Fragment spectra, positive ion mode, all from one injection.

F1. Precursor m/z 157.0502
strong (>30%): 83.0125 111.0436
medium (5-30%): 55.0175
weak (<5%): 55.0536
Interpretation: Ion C7H9O4+, likely [M+H]+ of C7H8O4; structure open. Confidence 0.96. It comes off at 1.9 min.
Chance of each structure for C7H8O4 [M+H]+: Deoxypatulinic acid, O=C(O)CC1=COCCC1=O, p=0.08 | 4,7-dioxohept-5-enoic acid, O=CC=CC(=O)CCC(=O)O, p=0.05 | other, p=0.87
Fragment ions: 111.0436 C6H7O2+ (CH2O2 lost) | 83.0125 C4H3O2+ (C3H6O2 lost) | 55.0175 C3H3O+

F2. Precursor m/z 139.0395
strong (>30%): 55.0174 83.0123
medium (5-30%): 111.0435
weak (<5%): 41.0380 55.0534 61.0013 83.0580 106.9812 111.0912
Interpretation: Composition C7H7O3+; not identified further. Confidence 0.99. It comes off at 1.9 min.
Fragment ions: 111.0435 C6H7O2+ (CO lost) | 83.0123 C4H3O2+ (C3H4O lost) | 55.0174 C3H3O+ (C4H4O2 lost)

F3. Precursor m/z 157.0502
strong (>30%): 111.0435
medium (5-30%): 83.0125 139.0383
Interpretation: Ion C7H9O4+, likely [M+H]+ of C7H8O4; structure open. Confidence 0.99. It comes off at 2.0 min.
Chance of each structure for C7H8O4 [M+H]+: Deoxypatulinic acid, O=C(O)CC1=COCCC1=O, p=0.24 | 4,7-dioxohept-5-enoic acid, O=CC=CC(=O)CCC(=O)O, p=0.07 | other, p=0.69
Fragment ions: 139.0383 C7H7O3+ (H2O lost) | 111.0435 C6H7O2+ (CH2O2 lost) | 83.0125 C4H3O2+ (C3H6O2 lost)

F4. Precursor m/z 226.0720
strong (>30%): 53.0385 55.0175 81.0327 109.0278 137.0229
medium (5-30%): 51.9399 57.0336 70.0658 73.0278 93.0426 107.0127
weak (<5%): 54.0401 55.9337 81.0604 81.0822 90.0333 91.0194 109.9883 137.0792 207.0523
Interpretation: Ion C10H12NO5+, likely [M+H]+ of C10H11NO5; structure open. Confidence 0.94. It comes off at 1.8 min.
Chance of each structure for C10H11NO5 [M+H]+: 3-[(2,3-dihydroxybenzoyl)amino]propanoic acid, O=C(O)CCNC(=O)c1cccc(O)c1O, p=0.12 | other, p=0.88
Fragment ions: 137.0229 C7H5O3+ (C3H7NO2 lost) | 109.0278 C6H5O2+ | 81.0327 C5H5O+ | 73.0278 C3H5O2+ | 70.0658 C4H8N+ | 57.0336 C3H5O+ | 55.0175 C3H3O+ | 53.0385 C4H5+

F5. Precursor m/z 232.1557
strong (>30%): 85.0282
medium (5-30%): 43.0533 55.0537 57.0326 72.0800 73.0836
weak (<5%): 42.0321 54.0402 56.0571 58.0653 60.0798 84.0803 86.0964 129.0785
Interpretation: Composition C11H22NO4+; not identified further. Confidence 1.00. It comes off at 1.8 min.
Fragment ions: 85.0282 C4H5O2+ | 72.0800 C4H10N+ | 60.0798 C3H10N+ | 57.0326 C3H5O+ | 55.0537 C4H7+ | 43.0533 C3H7+

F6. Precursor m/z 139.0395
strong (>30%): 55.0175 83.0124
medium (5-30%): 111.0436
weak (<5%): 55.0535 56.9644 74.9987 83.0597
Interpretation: Composition C7H7O3+; not identified further. Confidence 0.99. It comes off at 1.9 min.
Fragment ions: 111.0436 C6H7O2+ (CO lost) | 83.0124 C4H3O2+ (C3H4O lost) | 55.0175 C3H3O+ (C4H4O2 lost)

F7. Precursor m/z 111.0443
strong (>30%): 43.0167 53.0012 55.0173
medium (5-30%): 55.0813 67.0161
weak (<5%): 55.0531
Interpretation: Composition C6H7O2+; not identified further. Confidence 0.99. It comes off at 1.9 min.
Chance of each structure for C6H6O2 [M+H]+: 2-Acetylfuran, CC(=O)c1ccco1, p=0.07 | 2,3-dihydrofuro[3,2-b]furan, c1cc2c(o1)CCO2, p=0.05 | other, p=0.88
Fragment ions: 55.0531 C4H7+ (C2O2 lost) | 55.0173 C3H3O+ (C3H4O lost) | 53.0012 C3HO+ (C3H6O lost) | 43.0167 C2H3O+ (C4H4O lost)

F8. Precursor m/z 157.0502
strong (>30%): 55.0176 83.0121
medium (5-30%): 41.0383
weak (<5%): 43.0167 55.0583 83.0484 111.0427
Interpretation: Ion C7H9O4+, likely [M+H]+ of C7H8O4; structure open. Confidence 0.89. It comes off at 2.0 min.
Fragment ions: 83.0121 C4H3O2+ (C3H6O2 lost) | 55.0176 C3H3O+ | 41.0383 C3H5+

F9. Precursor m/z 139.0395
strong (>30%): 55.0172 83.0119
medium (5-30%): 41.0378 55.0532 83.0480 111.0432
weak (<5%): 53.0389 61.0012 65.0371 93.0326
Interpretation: Composition C7H7O3+; not identified further. Confidence 0.99. It comes off at 2.0 min.
Fragment ions: 111.0432 C6H7O2+ (CO lost) | 83.0480 C5H7O+ (C2O2 lost) | 83.0119 C4H3O2+ (C3H4O lost) | 55.0532 C4H7+ (C3O3 lost) | 55.0172 C3H3O+ (C4H4O2 lost) | 41.0378 C3H5+ (C4H2O3 lost)

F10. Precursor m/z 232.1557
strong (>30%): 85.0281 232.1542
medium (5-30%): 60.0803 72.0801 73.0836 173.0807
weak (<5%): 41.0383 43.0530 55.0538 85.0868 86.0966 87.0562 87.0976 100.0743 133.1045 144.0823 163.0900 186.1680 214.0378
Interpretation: Fragments are those of a acylcarnitine. Mass fits CAR 4:0, C11H21NO4, as [M+H]+. It comes off at 1.8 min.
Fragment ions: 232.1542 C11H22NO4+ precursor | 173.0807 C8H13O4+ (C3H9N lost) | 86.0966 C5H12N+ | 85.0281 C4H5O2+ | 72.0801 C4H10N+ | 60.0803 C3H10N+

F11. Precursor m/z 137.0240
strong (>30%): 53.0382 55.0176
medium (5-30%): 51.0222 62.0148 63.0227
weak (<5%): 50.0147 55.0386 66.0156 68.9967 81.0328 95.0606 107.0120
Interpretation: Composition C7H5O3+; not identified further. Confidence 1.00. It comes off at 1.9 min.
Fragment ions: 63.0227 C5H3+ (C2H2O3 lost) | 55.0176 C3H3O+ (C4H2O2 lost) | 53.0382 C4H5+ (C3O3 lost) | 51.0222 C4H3+ (C3H2O3 lost)

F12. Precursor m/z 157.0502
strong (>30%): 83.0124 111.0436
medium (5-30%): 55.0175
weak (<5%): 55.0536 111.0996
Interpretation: Ion C7H9O4+, likely [M+H]+ of C7H8O4; structure open. Confidence 0.96. It comes off at 1.9 min.
Chance of each structure for C7H8O4 [M+H]+: Deoxypatulinic acid, O=C(O)CC1=COCCC1=O, p=0.08 | 4,7-dioxohept-5-enoic acid, O=CC=CC(=O)CCC(=O)O, p=0.05 | other, p=0.87
Fragment ions: 111.0436 C6H7O2+ (CH2O2 lost) | 83.0124 C4H3O2+ (C3H6O2 lost) | 55.0175 C3H3O+

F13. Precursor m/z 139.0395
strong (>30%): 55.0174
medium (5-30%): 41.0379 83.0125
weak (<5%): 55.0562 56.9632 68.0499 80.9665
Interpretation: Composition C7H7O3+; not identified further. Confidence 1.00. It comes off at 1.9 min.
Fragment ions: 83.0125 C4H3O2+ (C3H4O lost) | 55.0174 C3H3O+ (C4H4O2 lost) | 41.0379 C3H5+ (C4H2O3 lost)

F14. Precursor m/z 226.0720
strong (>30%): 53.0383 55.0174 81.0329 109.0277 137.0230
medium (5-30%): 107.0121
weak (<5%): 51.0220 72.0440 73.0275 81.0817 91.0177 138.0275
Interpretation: Composition C10H12NO5+; not identified further. Confidence 0.99. It comes off at 1.7 min.
Fragment ions: 137.0230 C7H5O3+ (C3H7NO2 lost) | 109.0277 C6H5O2+ | 81.0329 C5H5O+ | 55.0174 C3H3O+ | 53.0383 C4H5+

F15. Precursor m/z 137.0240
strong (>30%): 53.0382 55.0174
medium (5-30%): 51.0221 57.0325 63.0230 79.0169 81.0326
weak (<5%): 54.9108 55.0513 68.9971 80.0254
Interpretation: Composition C7H5O3+; not identified further. Confidence 1.00. It comes off at 2.0 min.
Fragment ions: 81.0326 C5H5O+ (C2O2 lost) | 79.0169 C5H3O+ (C2H2O2 lost) | 63.0230 C5H3+ (C2H2O3 lost) | 55.0174 C3H3O+ (C4H2O2 lost) | 53.0382 C4H5+ (C3O3 lost) | 51.0221 C4H3+ (C3H2O3 lost)

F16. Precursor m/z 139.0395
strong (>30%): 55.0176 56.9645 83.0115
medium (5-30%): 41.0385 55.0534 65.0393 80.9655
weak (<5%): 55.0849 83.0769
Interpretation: Composition C7H7O3+; not identified further. Confidence 1.00. It comes off at 2.0 min.
Chance of each structure for C7H6O3 [M+H]+: C#CCOC(=O)C=CC=O (in silico), p=0.12 | other, p=0.88
Fragment ions: 83.0115 C4H3O2+ (C3H4O lost) | 65.0393 C5H5+ (C2H2O3 lost) | 55.0534 C4H7+ (C3O3 lost) | 55.0176 C3H3O+ (C4H4O2 lost) | 41.0385 C3H5+ (C4H2O3 lost)

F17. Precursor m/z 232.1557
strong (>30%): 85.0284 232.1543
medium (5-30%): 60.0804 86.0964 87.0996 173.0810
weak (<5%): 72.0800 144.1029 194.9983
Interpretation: CAR 4:0, C11H21NO4, [M+H]+; acylcarnitine by its class-specific fragments. It comes off at 1.8 min.
Fragment ions: 232.1543 C11H22NO4+ precursor | 173.0810 C8H13O4+ (C3H9N lost) | 86.0964 C5H12N+ | 85.0284 C4H5O2+ | 60.0804 C3H10N+

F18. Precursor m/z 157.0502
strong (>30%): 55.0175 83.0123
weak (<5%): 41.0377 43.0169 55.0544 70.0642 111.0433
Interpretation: Ion C7H9O4+, likely [M+H]+ of C7H8O4; structure open. Confidence 0.89. It comes off at 1.9 min.
Fragment ions: 83.0123 C4H3O2+ (C3H6O2 lost) | 55.0175 C3H3O+

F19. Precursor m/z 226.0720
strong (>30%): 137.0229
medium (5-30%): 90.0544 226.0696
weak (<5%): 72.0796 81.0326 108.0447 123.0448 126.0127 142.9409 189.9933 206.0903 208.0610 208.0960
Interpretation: Ion C10H12NO5+, likely [M+H]+ of C10H11NO5; structure open. Confidence 0.89. It comes off at 1.8 min.
Chance of each structure for C10H11NO5 [M+H]+: Peniginseng B, O=C(O)CCNC(=O)c1ccc(O)c(O)c1, p=0.12 | other, p=0.88
Fragment ions: 226.0696 C10H12NO5+ precursor | 137.0229 C7H5O3+ (C3H7NO2 lost) | 90.0544 C3H8NO2+

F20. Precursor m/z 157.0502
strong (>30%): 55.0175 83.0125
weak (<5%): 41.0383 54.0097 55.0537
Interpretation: Ion C7H9O4+, likely [M+H]+ of C7H8O4; structure open. Confidence 0.89. It comes off at 1.9 min.
Fragment ions: 83.0125 C4H3O2+ (C3H6O2 lost) | 55.0175 C3H3O+

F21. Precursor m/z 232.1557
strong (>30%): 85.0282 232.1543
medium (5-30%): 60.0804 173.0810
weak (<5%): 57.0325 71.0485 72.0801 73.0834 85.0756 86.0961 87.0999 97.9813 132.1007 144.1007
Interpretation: Composition C11H22NO4+; not identified further. Class: Fatty Acyls. Confidence 1.00. It comes off at 1.8 min.
Fragment ions: 232.1543 C11H22NO4+ precursor | 173.0810 C8H13O4+ (C3H9N lost) | 86.0961 C5H12N+ | 85.0282 C4H5O2+ | 72.0801 C4H10N+ | 60.0804 C3H10N+

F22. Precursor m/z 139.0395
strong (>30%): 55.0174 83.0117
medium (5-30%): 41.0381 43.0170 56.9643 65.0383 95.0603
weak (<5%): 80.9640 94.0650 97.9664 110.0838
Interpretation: Composition C7H7O3+; not identified further. Confidence 1.00. It comes off at 1.9 min.
Fragment ions: 83.0117 C4H3O2+ (C3H4O lost) | 65.0383 C5H5+ (C2H2O3 lost) | 55.0174 C3H3O+ (C4H4O2 lost) | 43.0170 C2H3O+ (C5H4O2 lost) | 41.0381 C3H5+ (C4H2O3 lost)

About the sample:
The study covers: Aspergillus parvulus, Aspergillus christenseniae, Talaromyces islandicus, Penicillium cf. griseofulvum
Acquired on: 6545 Q-TOF LC/MS
Data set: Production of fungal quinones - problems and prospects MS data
Tags: Penicillium, quinones, toluquinone, terreic acid, anthraquinones
MassIVE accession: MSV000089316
